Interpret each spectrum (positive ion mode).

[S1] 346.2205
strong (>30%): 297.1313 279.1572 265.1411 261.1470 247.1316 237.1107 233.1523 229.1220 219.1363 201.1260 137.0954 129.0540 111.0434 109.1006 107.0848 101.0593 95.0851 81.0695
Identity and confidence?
The ion is C17H32NO6+. Confidence 0.99. Elutes at 7.5 min.
Peak formulas, by exact mass: 81.0695 = C6H9+; 95.0851 = C7H11+; 101.0593 = C5H9O2+; 107.0848 = C8H11+; 109.1006 = C8H13+; 111.0434 = C6H7O2+; 129.0540 = C6H9O3+; 137.0954 = C9H13O+; 201.1260 = C14H17O+; 219.1363 = C14H19O2+; 229.1220 = C15H17O2+; 233.1523 = C15H21O2+; 247.1316 = C15H19O3+ (C2H13NO3 lost); 261.1470 = C16H21O3+ (CH11NO3 lost); 265.1411 = C15H21O4+ (C2H11NO2 lost); 279.1572 = C16H23O4+ (CH9NO2 lost)

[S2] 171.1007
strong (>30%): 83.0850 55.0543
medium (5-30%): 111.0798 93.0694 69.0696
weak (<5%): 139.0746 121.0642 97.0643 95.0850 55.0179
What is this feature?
The ion is C9H15O3+. Confidence 1.00. Elutes at 7.5 min.
Peak formulas, by exact mass: 55.0179 = C3H3O+; 55.0543 = C4H7+; 69.0696 = C5H9+; 83.0850 = C6H11+ (C3H4O3 lost); 93.0694 = C7H9+ (C2H6O3 lost); 111.0798 = C7H11O+ (C2H4O2 lost)

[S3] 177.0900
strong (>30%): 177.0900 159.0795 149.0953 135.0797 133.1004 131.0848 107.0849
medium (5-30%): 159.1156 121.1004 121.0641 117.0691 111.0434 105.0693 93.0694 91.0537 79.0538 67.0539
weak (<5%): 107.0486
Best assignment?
The ion is C11H13O2+. Confidence 1.00. Elutes at 7.5 min.
Peak formulas, by exact mass: 67.0539 = C5H7+; 79.0538 = C6H7+ (C5H6O2 lost); 91.0537 = C7H7+ (C4H6O2 lost); 93.0694 = C7H9+ (C4H4O2 lost); 105.0693 = C8H9+ (C3H4O2 lost); 107.0486 = C7H7O+ (C4H6O lost); 107.0849 = C8H11+ (C3H2O2 lost); 111.0434 = C6H7O2+ (C5H6 lost); 117.0691 = C9H9+ (C2H4O2 lost); 121.0641 = C8H9O+ (C3H4O lost); 121.1004 = C9H13+ (C2O2 lost); 131.0848 = C10H11+ (CH2O2 lost); 133.1004 = C10H13+ (CO2 lost); 135.0797 = C9H11O+ (C2H2O lost); 149.0953 = C10H13O+ (CO lost); 159.0795 = C11H11O+ (H2O lost); 177.0900 = C11H13O2+ (precursor)

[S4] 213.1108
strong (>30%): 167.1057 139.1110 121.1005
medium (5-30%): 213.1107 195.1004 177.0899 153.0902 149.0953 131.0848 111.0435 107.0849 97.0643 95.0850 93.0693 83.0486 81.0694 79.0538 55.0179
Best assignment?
The ion is C11H17O4+. Confidence 1.00. Elutes at 7.5 min.
Peak formulas, by exact mass: 55.0179 = C3H3O+; 79.0538 = C6H7+; 81.0694 = C6H9+; 83.0486 = C5H7O+; 93.0693 = C7H9+; 95.0850 = C7H11+; 97.0643 = C6H9O+; 107.0849 = C8H11+; 111.0435 = C6H7O2+; 121.1005 = C9H13+ (C2H4O4 lost); 131.0848 = C10H11+ (CH6O4 lost); 139.1110 = C9H15O+ (C2H2O3 lost); 149.0953 = C10H13O+ (CH2O2 + H2O lost); 153.0902 = C9H13O2+ (C2H4O2 lost); 167.1057 = C10H15O2+ (CH2O2 lost); 177.0899 = C11H13O2+ (2 H2O lost); 195.1004 = C11H15O3+ (H2O lost); 213.1107 = C11H17O4+ (precursor)

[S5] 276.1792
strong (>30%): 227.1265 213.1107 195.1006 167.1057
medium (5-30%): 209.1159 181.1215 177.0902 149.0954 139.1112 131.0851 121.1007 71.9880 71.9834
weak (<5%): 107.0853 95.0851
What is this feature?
C13H26NO5+; most likely C13H22O5 as [M+NH4]+. No structure assigned. Confidence 0.99. Elutes at 7.5 min.
Peak formulas, by exact mass: 95.0851 = C7H11+; 121.1007 = C9H13+; 131.0851 = C10H11+; 139.1112 = C9H15O+; 149.0954 = C10H13O+; 167.1057 = C10H15O2+; 177.0902 = C11H13O2+ (C2H13NO3 lost); 181.1215 = C11H17O2+ (C2H9NO3 lost); 195.1006 = C11H15O3+ (C2H11NO2 lost); 209.1159 = C12H17O3+ (CH9NO2 lost); 213.1107 = C11H17O4+ (C2H9NO lost); 227.1265 = C12H19O4+ (CH7NO lost)
Possible structures for C13H22O5 [M+NH4]+ (probability): dimethyl 4-oxoundecanedioate, COC(=O)CCCCCCC(=O)CCC(=O)OC: 43%; dimethyl 6-oxoundecanedioate, COC(=O)CCCCC(=O)CCCCC(=O)OC: 9%; dimethyl 5-oxoundecanedioate, COC(=O)CCCCCC(=O)CCCC(=O)OC: 6%; dimethyl 2-(4-oxobutyl)heptanedioate, COC(=O)CCCCC(CCCC=O)C(=O)OC: 6%; not listed: 36%

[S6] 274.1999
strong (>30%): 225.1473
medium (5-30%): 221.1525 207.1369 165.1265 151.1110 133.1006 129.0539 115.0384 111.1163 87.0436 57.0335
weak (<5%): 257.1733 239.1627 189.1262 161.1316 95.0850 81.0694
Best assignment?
The ion is C14H28NO4+. Confidence 1.00. Elutes at 7.5 min.
Peak formulas, by exact mass: 57.0335 = C3H5O+; 87.0436 = C4H7O2+; 95.0850 = C7H11+; 111.1163 = C8H15+; 115.0384 = C5H7O3+; 129.0539 = C6H9O3+; 133.1006 = C10H13+; 161.1316 = C12H17+; 165.1265 = C11H17O+; 189.1262 = C13H17O+ (CH11NO3 lost); 207.1369 = C13H19O2+ (CH9NO2 lost); 221.1525 = C14H21O2+ (2 H2O + NH3 lost); 225.1473 = C13H21O3+ (CH7NO lost); 239.1627 = C14H23O3+ (H2O + NH3 lost)

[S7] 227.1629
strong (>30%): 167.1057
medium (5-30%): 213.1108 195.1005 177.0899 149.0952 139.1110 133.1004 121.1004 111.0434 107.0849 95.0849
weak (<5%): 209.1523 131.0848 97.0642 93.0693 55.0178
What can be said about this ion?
The ion is C13H23O3+. Confidence 1.00. Elutes at 7.5 min.
Peak formulas, by exact mass: 93.0693 = C7H9+; 95.0849 = C7H11+; 97.0642 = C6H9O+; 107.0849 = C8H11+; 111.0434 = C6H7O2+; 121.1004 = C9H13+; 131.0848 = C10H11+ (C3H12O3 lost); 133.1004 = C10H13+ (C3H10O3 lost); 139.1110 = C9H15O+ (C4H8O2 lost); 149.0952 = C10H13O+ (C3H10O2 lost); 167.1057 = C10H15O2+ (C3H8O lost)

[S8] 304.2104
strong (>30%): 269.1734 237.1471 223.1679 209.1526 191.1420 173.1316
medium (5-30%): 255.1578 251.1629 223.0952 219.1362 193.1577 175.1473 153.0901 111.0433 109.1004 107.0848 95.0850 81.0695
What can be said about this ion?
The ion is C15H30NO5+. Confidence 1.00. Elutes at 7.5 min.
Peak formulas, by exact mass: 81.0695 = C6H9+; 95.0850 = C7H11+; 107.0848 = C8H11+; 109.1004 = C8H13+; 111.0433 = C6H7O2+; 153.0901 = C9H13O2+; 173.1316 = C13H17+; 175.1473 = C13H19+; 191.1420 = C13H19O+; 193.1577 = C13H21O+; 209.1526 = C13H21O2+ (C2H9NO3 lost); 219.1362 = C14H19O2+ (CH11NO3 lost); 223.1679 = C14H23O2+ (CH7NO3 lost); 237.1471 = C14H21O3+ (CH9NO2 lost); 251.1629 = C15H23O3+ (2 H2O + NH3 lost); 255.1578 = C14H23O4+ (CH7NO lost); 269.1734 = C15H25O4+ (H2O + NH3 lost)

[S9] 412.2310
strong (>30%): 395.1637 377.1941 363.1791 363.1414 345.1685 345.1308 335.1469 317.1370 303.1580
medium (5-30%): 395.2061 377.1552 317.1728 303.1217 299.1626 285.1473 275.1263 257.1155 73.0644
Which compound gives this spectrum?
C21H34NO7+; most likely C21H30O7 as [M+NH4]+. No structure assigned. Confidence 0.99. Elutes at 7.5 min.
Peak formulas, by exact mass: 73.0644 = C4H9O+; 285.1473 = C18H21O3+; 299.1626 = C19H23O3+; 303.1580 = C18H23O4+; 317.1370 = C18H21O5+ (C3H13NO2 lost); 317.1728 = C19H25O4+ (C2H9NO3 lost); 335.1469 = C18H23O6+ (C3H11NO lost); 345.1685 = C20H25O5+ (CH9NO2 lost); 363.1791 = C20H27O6+ (CH7NO lost); 377.1941 = C21H29O6+ (H2O + NH3 lost)

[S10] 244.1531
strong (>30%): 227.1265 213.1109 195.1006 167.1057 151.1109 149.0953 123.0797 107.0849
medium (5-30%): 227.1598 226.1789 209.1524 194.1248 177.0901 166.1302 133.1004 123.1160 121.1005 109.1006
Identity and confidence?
The ion is C12H22NO4+. Confidence 1.00. Elutes at 7.6 min.
Peak formulas, by exact mass: 107.0849 = C8H11+; 109.1006 = C8H13+; 121.1005 = C9H13+; 123.0797 = C8H11O+; 123.1160 = C9H15+; 133.1004 = C10H13+; 149.0953 = C10H13O+ (C2H9NO3 lost); 151.1109 = C10H15O+ (C2H7NO3 lost); 167.1057 = C10H15O2+ (C2H7NO2 lost); 177.0901 = C11H13O2+ (CH9NO2 lost); 195.1006 = C11H15O3+ (CH7NO lost); 213.1109 = C11H17O4+ (CH5N lost); 227.1265 = C12H19O4+ (NH3 lost)

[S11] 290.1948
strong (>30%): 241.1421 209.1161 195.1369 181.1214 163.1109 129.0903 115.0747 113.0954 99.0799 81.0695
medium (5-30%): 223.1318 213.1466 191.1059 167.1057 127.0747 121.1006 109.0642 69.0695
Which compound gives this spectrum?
C14H28NO5+; most likely C14H24O5 as [M+NH4]+. No structure assigned. Confidence 0.99. Elutes at 7.6 min.
Peak formulas, by exact mass: 69.0695 = C5H9+; 81.0695 = C6H9+; 99.0799 = C6H11O+; 109.0642 = C7H9O+; 113.0954 = C7H13O+; 115.0747 = C6H11O2+; 121.1006 = C9H13+; 127.0747 = C7H11O2+; 129.0903 = C7H13O2+; 163.1109 = C11H15O+; 181.1214 = C11H17O2+; 191.1059 = C12H15O2+ (C2H13NO3 lost); 195.1369 = C12H19O2+ (C2H9NO3 lost); 209.1161 = C12H17O3+ (C2H11NO2 lost); 213.1466 = C12H21O3+ (C2H7NO2 lost); 223.1318 = C13H19O3+ (CH9NO2 lost); 241.1421 = C13H21O4+ (CH7NO lost)

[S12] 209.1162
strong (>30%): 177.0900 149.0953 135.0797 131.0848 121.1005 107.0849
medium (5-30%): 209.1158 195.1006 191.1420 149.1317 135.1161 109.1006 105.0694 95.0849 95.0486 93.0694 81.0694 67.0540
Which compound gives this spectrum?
The ion is C12H17O3+. Confidence 1.00. Co-elutes with S11, which gives this ion as a fragment: possibly formed in the source. Elutes at 7.5 min.
Peak formulas, by exact mass: 67.0540 = C5H7+; 81.0694 = C6H9+; 93.0694 = C7H9+; 95.0486 = C6H7O+; 95.0849 = C7H11+; 105.0694 = C8H9+; 107.0849 = C8H11+; 109.1006 = C8H13+; 121.1005 = C9H13+ (C3H4O3 lost); 131.0848 = C10H11+ (C2H6O3 lost); 135.0797 = C9H11O+ (C3H6O2 lost); 135.1161 = C10H15+ (C2H2O3 lost); 149.0953 = C10H13O+ (C2H4O2 lost); 177.0900 = C11H13O2+ (CH4O lost); 195.1006 = C11H15O3+ (CH2 lost); 209.1158 = C12H17O3+ (precursor)

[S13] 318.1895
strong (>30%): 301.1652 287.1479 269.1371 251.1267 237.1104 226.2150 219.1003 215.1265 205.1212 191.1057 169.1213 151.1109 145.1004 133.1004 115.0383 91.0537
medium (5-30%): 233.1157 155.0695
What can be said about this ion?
The ion is C15H28NO6+. Confidence 0.94. Elutes at 7.6 min.
Peak formulas, by exact mass: 91.0537 = C7H7+; 115.0383 = C5H7O3+; 133.1004 = C10H13+; 145.1004 = C11H13+; 151.1109 = C10H15O+; 155.0695 = C8H11O3+; 169.1213 = C10H17O2+; 191.1057 = C12H15O2+; 205.1212 = C13H17O2+; 215.1265 = C11H19O4+; 219.1003 = C13H15O3+ (C2H13NO3 lost); 233.1157 = C14H17O3+ (CH11NO3 lost); 237.1104 = C13H17O4+ (C2H11NO2 lost); 251.1267 = C14H19O4+ (CH9NO2 lost); 269.1371 = C14H21O5+ (CH7NO lost); 287.1479 = C14H23O6+ (CH5N lost)

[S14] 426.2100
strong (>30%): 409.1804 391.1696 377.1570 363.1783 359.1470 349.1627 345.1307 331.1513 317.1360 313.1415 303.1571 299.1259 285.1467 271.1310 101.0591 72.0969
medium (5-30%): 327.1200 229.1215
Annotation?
C21H32NO8+; most likely C21H28O8 as [M+NH4]+. No structure assigned. Confidence 0.95. Elutes at 7.5 min.
Peak formulas, by exact mass: 101.0591 = C5H9O2+; 229.1215 = C15H17O2+; 285.1467 = C18H21O3+; 299.1259 = C18H19O4+; 303.1571 = C18H23O4+; 313.1415 = C19H21O4+; 317.1360 = C18H21O5+; 327.1200 = C19H19O5+ (C2H13NO3 lost); 331.1513 = C19H23O5+ (C2H9NO3 lost); 345.1307 = C19H21O6+ (C2H11NO2 lost); 349.1627 = C19H25O6+ (C2H7NO2 lost); 359.1470 = C20H23O6+ (CH9NO2 lost); 363.1783 = C20H27O6+ (CH5NO2 lost); 377.1570 = C20H25O7+ (CH7NO lost)

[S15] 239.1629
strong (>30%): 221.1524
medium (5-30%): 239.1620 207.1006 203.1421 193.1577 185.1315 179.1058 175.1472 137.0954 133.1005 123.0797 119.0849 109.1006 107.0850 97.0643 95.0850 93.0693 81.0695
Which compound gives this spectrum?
The ion is C14H23O3+. Confidence 1.00. Elutes at 7.5 min.
Peak formulas, by exact mass: 81.0695 = C6H9+; 93.0693 = C7H9+; 95.0850 = C7H11+; 97.0643 = C6H9O+; 107.0850 = C8H11+; 109.1006 = C8H13+; 119.0849 = C9H11+; 123.0797 = C8H11O+; 133.1005 = C10H13+; 137.0954 = C9H13O+; 175.1472 = C13H19+ (CH2O2 + H2O lost); 179.1058 = C11H15O2+ (C3H8O lost); 185.1315 = C14H17+ (3 H2O lost); 193.1577 = C13H21O+ (CH2O2 lost); 203.1421 = C14H19O+ (2 H2O lost); 221.1524 = C14H21O2+ (H2O lost); 239.1620 = C14H23O3+ (precursor)

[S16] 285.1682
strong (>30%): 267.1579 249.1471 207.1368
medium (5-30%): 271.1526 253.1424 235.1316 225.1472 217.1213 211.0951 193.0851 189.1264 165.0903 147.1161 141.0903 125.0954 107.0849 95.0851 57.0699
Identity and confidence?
The ion is C15H25O5+. Confidence 1.00. Elutes at 7.5 min.
Peak formulas, by exact mass: 57.0699 = C4H9+; 95.0851 = C7H11+; 107.0849 = C8H11+; 125.0954 = C8H13O+; 141.0903 = C8H13O2+; 147.1161 = C11H15+; 165.0903 = C10H13O2+; 189.1264 = C13H17O+ (C2H8O4 lost); 207.1368 = C13H19O2+ (C2H6O3 lost); 211.0951 = C11H15O4+ (C4H10O lost); 217.1213 = C14H17O2+ (CH8O3 lost); 225.1472 = C13H21O3+ (C2H4O2 lost); 235.1316 = C14H19O3+ (CH6O2 lost); 249.1471 = C15H21O3+ (2 H2O lost); 253.1424 = C14H21O4+ (CH4O lost); 267.1579 = C15H23O4+ (H2O lost); 271.1526 = C14H23O5+ (CH2 lost)

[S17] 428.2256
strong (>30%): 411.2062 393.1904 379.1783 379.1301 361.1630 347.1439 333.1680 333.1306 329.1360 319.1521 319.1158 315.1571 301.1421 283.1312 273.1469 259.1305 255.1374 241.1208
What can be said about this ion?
C21H34NO8+; most likely C21H30O8 as [M+NH4]+. No structure assigned. Confidence 0.95. Elutes at 7.5 min.
Peak formulas, by exact mass: 283.1312 = C18H19O3+; 301.1421 = C18H21O4+; 315.1571 = C19H23O4+; 319.1521 = C18H23O5+; 329.1360 = C19H21O5+ (C2H13NO3 lost); 333.1306 = C18H21O6+ (C3H13NO2 lost); 333.1680 = C19H25O5+ (C2H9NO3 lost); 361.1630 = C20H25O6+ (CH9NO2 lost)

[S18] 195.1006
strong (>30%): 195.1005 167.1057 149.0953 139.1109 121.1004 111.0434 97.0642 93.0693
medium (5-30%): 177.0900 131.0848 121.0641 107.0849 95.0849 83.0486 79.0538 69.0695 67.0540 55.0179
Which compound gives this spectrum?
The ion is C11H15O3+. Confidence 1.00. Elutes at 7.5 min.
Peak formulas, by exact mass: 55.0179 = C3H3O+; 67.0540 = C5H7+; 69.0695 = C5H9+; 79.0538 = C6H7+; 83.0486 = C5H7O+; 93.0693 = C7H9+; 95.0849 = C7H11+; 97.0642 = C6H9O+ (C5H6O2 lost); 107.0849 = C8H11+ (C3H4O3 lost); 111.0434 = C6H7O2+ (C5H8O lost); 121.0641 = C8H9O+ (C3H6O2 lost); 121.1004 = C9H13+ (C2H2O3 lost); 131.0848 = C10H11+ (CH2O2 + H2O lost); 139.1109 = C9H15O+ (C2O2 lost); 149.0953 = C10H13O+ (CH2O2 lost); 167.1057 = C10H15O2+ (CO lost); 177.0900 = C11H13O2+ (H2O lost); 195.1005 = C11H15O3+ (precursor)

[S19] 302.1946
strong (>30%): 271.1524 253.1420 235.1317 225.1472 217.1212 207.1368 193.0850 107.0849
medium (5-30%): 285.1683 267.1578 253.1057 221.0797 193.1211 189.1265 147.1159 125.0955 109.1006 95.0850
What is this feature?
C15H28NO5+; most likely C15H24O5 as [M+NH4]+. No structure assigned. Confidence 0.99. Elutes at 7.6 min.
Peak formulas, by exact mass: 95.0850 = C7H11+; 107.0849 = C8H11+; 109.1006 = C8H13+; 125.0955 = C8H13O+; 147.1159 = C11H15+; 189.1265 = C13H17O+; 193.1211 = C12H17O2+; 207.1368 = C13H19O2+ (C2H9NO3 lost); 217.1212 = C14H17O2+ (CH11NO3 lost); 225.1472 = C13H21O3+ (C2H7NO2 lost); 235.1317 = C14H19O3+ (CH9NO2 lost); 253.1420 = C14H21O4+ (CH7NO lost); 267.1578 = C15H23O4+ (H2O + NH3 lost); 271.1524 = C14H23O5+ (CH5N lost); 285.1683 = C15H25O5+ (NH3 lost)

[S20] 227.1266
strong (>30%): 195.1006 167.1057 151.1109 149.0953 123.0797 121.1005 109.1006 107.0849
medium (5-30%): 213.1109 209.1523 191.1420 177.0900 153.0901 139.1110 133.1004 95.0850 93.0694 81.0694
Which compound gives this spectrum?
The ion is C12H19O4+. Confidence 1.00. Elutes at 7.6 min.
Peak formulas, by exact mass: 81.0694 = C6H9+; 93.0694 = C7H9+; 95.0850 = C7H11+; 107.0849 = C8H11+; 109.1006 = C8H13+; 121.1005 = C9H13+; 123.0797 = C8H11O+; 133.1004 = C10H13+ (C2H6O4 lost); 139.1110 = C9H15O+ (C3H4O3 lost); 149.0953 = C10H13O+ (C2H6O3 lost); 151.1109 = C10H15O+ (C2H4O3 lost); 153.0901 = C9H13O2+ (C3H6O2 lost); 167.1057 = C10H15O2+ (C2H4O2 lost); 177.0900 = C11H13O2+ (CH6O2 lost); 195.1006 = C11H15O3+ (CH4O lost); 213.1109 = C11H17O4+ (CH2 lost)

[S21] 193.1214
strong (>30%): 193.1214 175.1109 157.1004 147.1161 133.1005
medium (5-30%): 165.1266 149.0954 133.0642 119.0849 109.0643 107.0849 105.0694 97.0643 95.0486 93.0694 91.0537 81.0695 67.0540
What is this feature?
The ion is C12H17O2+. Confidence 1.00. Elutes at 7.5 min.
Peak formulas, by exact mass: 67.0540 = C5H7+; 81.0695 = C6H9+; 91.0537 = C7H7+; 93.0694 = C7H9+; 95.0486 = C6H7O+ (C6H10O lost); 97.0643 = C6H9O+ (C6H8O lost); 105.0694 = C8H9+ (C4H8O2 lost); 107.0849 = C8H11+ (C4H6O2 lost); 109.0643 = C7H9O+ (C5H8O lost); 119.0849 = C9H11+ (C3H6O2 lost); 133.0642 = C9H9O+ (C3H8O lost); 133.1005 = C10H13+ (C2H4O2 lost); 147.1161 = C11H15+ (CH2O2 lost); 149.0954 = C10H13O+ (C2H4O lost); 157.1004 = C12H13+ (2 H2O lost); 165.1266 = C11H17O+ (CO lost); 175.1109 = C12H15O+ (H2O lost); 193.1214 = C12H17O2+ (precursor)

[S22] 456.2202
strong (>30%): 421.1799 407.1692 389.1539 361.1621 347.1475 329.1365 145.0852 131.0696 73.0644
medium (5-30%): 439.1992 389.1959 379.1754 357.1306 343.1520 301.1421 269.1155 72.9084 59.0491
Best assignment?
C22H34NO9+; most likely C22H30O9 as [M+NH4]+. No structure assigned. Confidence 0.96. Elutes at 7.5 min.
Peak formulas, by exact mass: 59.0491 = C3H7O+; 73.0644 = C4H9O+; 131.0696 = C6H11O3+; 145.0852 = C7H13O3+; 329.1365 = C19H21O5+; 343.1520 = C20H23O5+; 347.1475 = C19H23O6+; 357.1306 = C20H21O6+ (C2H13NO3 lost); 361.1621 = C20H25O6+ (C2H9NO3 lost)

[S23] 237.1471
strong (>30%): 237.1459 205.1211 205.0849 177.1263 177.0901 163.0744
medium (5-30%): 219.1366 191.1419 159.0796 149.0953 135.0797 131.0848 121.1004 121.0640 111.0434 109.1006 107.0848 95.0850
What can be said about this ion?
The ion is C14H21O3+. Confidence 1.00. Elutes at 7.5 min.
Peak formulas, by exact mass: 95.0850 = C7H11+; 107.0848 = C8H11+; 109.1006 = C8H13+; 111.0434 = C6H7O2+; 121.0640 = C8H9O+; 121.1004 = C9H13+; 131.0848 = C10H11+; 135.0797 = C9H11O+; 149.0953 = C10H13O+ (C4H8O2 lost); 159.0796 = C11H11O+ (C3H10O2 lost); 163.0744 = C10H11O2+ (C4H10O lost); 177.0901 = C11H13O2+ (C3H8O lost); 177.1263 = C12H17O+ (C2H4O2 lost); 191.1419 = C13H19O+ (CH2O2 lost); 205.1211 = C13H17O2+ (CH4O lost); 219.1366 = C14H19O2+ (H2O lost); 237.1459 = C14H21O3+ (precursor)

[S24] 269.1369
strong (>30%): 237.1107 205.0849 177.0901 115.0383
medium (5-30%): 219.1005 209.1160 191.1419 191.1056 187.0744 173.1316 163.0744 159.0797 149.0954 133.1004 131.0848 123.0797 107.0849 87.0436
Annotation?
The ion is C14H21O5+. Confidence 1.00. Elutes at 7.6 min.
Peak formulas, by exact mass: 87.0436 = C4H7O2+; 107.0849 = C8H11+; 115.0383 = C5H7O3+; 123.0797 = C8H11O+; 131.0848 = C10H11+; 133.1004 = C10H13+; 149.0954 = C10H13O+; 159.0797 = C11H11O+; 163.0744 = C10H11O2+; 173.1316 = C13H17+ (CH4O5 lost); 177.0901 = C11H13O2+ (C3H8O3 lost); 187.0744 = C12H11O2+ (C2H10O3 lost); 191.1056 = C12H15O2+ (C2H6O3 lost); 191.1419 = C13H19O+ (CH2O4 lost); 205.0849 = C12H13O3+ (C2H8O2 lost); 209.1160 = C12H17O3+ (C2H4O2 lost); 219.1005 = C13H15O3+ (CH6O2 lost); 237.1107 = C13H17O4+ (CH4O lost)

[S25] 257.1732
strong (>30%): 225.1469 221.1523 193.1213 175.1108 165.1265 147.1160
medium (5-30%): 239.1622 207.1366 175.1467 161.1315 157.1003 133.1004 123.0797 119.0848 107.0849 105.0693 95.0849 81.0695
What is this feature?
The ion is C14H25O4+. Confidence 1.00. Elutes at 7.5 min.
Peak formulas, by exact mass: 81.0695 = C6H9+; 95.0849 = C7H11+; 105.0693 = C8H9+; 107.0849 = C8H11+; 119.0848 = C9H11+; 123.0797 = C8H11O+; 133.1004 = C10H13+; 147.1160 = C11H15+; 157.1003 = C12H13+; 161.1315 = C12H17+ (C2H8O4 lost); 165.1265 = C11H17O+ (C3H8O3 lost); 175.1108 = C12H15O+ (C2H10O3 lost); 175.1467 = C13H19+ (CH6O4 lost); 193.1213 = C12H17O2+ (C2H8O2 lost); 207.1366 = C13H19O2+ (CH6O2 lost); 221.1523 = C14H21O2+ (2 H2O lost); 225.1469 = C13H21O3+ (CH4O lost); 239.1622 = C14H23O3+ (H2O lost)

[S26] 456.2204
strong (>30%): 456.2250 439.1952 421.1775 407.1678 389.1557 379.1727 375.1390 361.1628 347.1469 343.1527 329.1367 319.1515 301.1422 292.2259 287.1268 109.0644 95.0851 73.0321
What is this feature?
The ion is C22H34NO9+. Confidence 0.99. Elutes at 7.6 min.
Peak formulas, by exact mass: 95.0851 = C7H11+; 109.0644 = C7H9O+; 292.2259 = C18H30NO2+; 319.1515 = C18H23O5+; 329.1367 = C19H21O5+; 343.1527 = C20H23O5+; 347.1469 = C19H23O6+; 361.1628 = C20H25O6+ (C2H9NO3 lost); 379.1727 = C20H27O7+ (C2H7NO2 lost); 407.1678 = C21H27O8+ (CH7NO lost); 456.2250 = C22H34NO9+ (precursor)

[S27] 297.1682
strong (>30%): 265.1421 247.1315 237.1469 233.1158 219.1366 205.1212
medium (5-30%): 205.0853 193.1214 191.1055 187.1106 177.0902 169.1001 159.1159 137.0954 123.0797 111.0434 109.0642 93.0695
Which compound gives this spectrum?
C16H25O5+; most likely C16H24O5 as [M+H]+. No structure assigned. Confidence 0.88. Elutes at 7.6 min.
Peak formulas, by exact mass: 93.0695 = C7H9+; 109.0642 = C7H9O+; 111.0434 = C6H7O2+; 123.0797 = C8H11O+; 137.0954 = C9H13O+; 159.1159 = C12H15+; 169.1001 = C13H13+; 177.0902 = C11H13O2+; 187.1106 = C13H15O+; 191.1055 = C12H15O2+; 193.1214 = C12H17O2+; 205.1212 = C13H17O2+ (C3H8O3 lost); 219.1366 = C14H19O2+ (C2H6O3 lost); 233.1158 = C14H17O3+ (C2H8O2 lost); 237.1469 = C14H21O3+ (C2H4O2 lost); 247.1315 = C15H19O3+ (CH6O2 lost); 265.1421 = C15H21O4+ (CH4O lost)

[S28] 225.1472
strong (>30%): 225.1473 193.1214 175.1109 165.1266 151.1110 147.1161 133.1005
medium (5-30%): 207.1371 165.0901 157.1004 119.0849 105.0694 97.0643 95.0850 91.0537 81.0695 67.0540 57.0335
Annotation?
The ion is C13H21O3+. Confidence 1.00. Elutes at 7.5 min.
Peak formulas, by exact mass: 57.0335 = C3H5O+; 67.0540 = C5H7+; 81.0695 = C6H9+; 91.0537 = C7H7+; 95.0850 = C7H11+; 97.0643 = C6H9O+; 105.0694 = C8H9+; 119.0849 = C9H11+; 133.1005 = C10H13+ (C3H8O3 lost); 147.1161 = C11H15+ (C2H6O3 lost); 151.1110 = C10H15O+ (C3H6O2 lost); 157.1004 = C12H13+ (CH8O3 lost); 165.0901 = C10H13O2+ (C3H8O lost); 165.1266 = C11H17O+ (C2H4O2 lost); 175.1109 = C12H15O+ (CH6O2 lost); 193.1214 = C12H17O2+ (CH4O lost); 207.1371 = C13H19O2+ (H2O lost); 225.1473 = C13H21O3+ (precursor)

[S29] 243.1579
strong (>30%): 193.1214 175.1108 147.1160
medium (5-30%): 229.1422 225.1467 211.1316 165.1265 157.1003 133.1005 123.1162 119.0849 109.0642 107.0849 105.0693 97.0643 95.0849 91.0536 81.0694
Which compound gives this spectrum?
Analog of Methyl jasmonate (CCC=CCC1C(=O)CCC1CC(=O)OC); mass difference +18.0106, +H2O. Ion formula C13H23O4+. The link is tentative. Elutes at 7.5 min.
Peak formulas, by exact mass: 81.0694 = C6H9+; 91.0536 = C7H7+; 95.0849 = C7H11+; 97.0643 = C6H9O+; 105.0693 = C8H9+; 107.0849 = C8H11+; 109.0642 = C7H9O+; 119.0849 = C9H11+; 123.1162 = C9H15+; 133.1005 = C10H13+; 147.1160 = C11H15+ (C2H8O4 lost); 165.1265 = C11H17O+ (C2H6O3 lost); 175.1108 = C12H15O+ (CH8O3 lost); 193.1214 = C12H17O2+ (CH6O2 lost); 211.1316 = C12H19O3+ (CH4O lost); 225.1467 = C13H21O3+ (H2O lost)

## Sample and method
Listed for the study as a whole: environmental samples, Synechococcus
MS platform: Q Exactive Plus
Preparation in this study: Solid-phase extraction (PPL) of marine DOM; reversed-phase LC-MS/MS, positive mode, Q Exactive Plus.
Sample metadata: material: marine dissolved organic matter; method: positive mode MS2, Q Exactive Plus
Study: DOM Inter-Laboratory-LCMS-2021-Lab030
